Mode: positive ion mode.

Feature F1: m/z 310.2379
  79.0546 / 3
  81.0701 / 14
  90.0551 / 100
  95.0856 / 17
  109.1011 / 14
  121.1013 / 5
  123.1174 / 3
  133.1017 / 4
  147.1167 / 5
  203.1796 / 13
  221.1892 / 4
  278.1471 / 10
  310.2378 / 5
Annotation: [M+H]+ of C18H31NO3. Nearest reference: FA 15:2 amide of alanine; the fit is partial. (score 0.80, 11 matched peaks). It comes off at 3.5 min.

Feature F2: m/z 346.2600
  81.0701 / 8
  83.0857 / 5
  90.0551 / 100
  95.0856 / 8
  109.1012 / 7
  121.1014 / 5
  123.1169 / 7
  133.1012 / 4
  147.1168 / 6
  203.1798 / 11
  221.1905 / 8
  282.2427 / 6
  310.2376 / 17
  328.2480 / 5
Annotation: Likely formula C18H35NO5 ([M+H]+, ion C18H36NO5+). It comes off at 3.5 min.

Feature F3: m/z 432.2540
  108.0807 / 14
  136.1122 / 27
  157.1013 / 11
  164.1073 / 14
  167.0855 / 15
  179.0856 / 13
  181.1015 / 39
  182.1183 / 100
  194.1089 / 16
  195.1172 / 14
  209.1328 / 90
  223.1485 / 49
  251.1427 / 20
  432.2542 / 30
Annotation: Composition C28H34NO3+; not identified further. This ion alone may not settle the call. It comes off at 3.5 min.

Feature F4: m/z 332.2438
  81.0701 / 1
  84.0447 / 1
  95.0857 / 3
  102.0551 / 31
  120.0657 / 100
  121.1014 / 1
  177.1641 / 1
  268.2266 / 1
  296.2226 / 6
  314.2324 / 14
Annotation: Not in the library, but it fragments like Thr-C14:0 (CCCCCCCCCCCCCC(=O)NC(C(=O)O)C(C)O) offset by +1.9793 = +O -CH2. (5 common, 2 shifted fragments) So [M+H]+ of C17H33NO5. The formula is firmer than the structure. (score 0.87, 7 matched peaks). It comes off at 3.6 min.

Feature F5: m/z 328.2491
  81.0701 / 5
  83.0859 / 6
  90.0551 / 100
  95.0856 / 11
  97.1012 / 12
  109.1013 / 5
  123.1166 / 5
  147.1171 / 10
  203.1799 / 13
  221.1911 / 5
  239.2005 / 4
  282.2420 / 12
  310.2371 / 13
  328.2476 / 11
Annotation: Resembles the [M+H]+ spectrum of FA 13:1 amide of alanine (m/z 284.2220); the precursor differs by +C2H4O. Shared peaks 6, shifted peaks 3. Formula C18H33NO4, [M+H]+. The formula is firmer than the structure. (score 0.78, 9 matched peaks). It comes off at 3.5 min.

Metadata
Organisms in the study include: Pseudomonas, Bacillus
MS platform: Q Exactive
Time: 72 hours
Study: Pseud Bac timecourse
Accession: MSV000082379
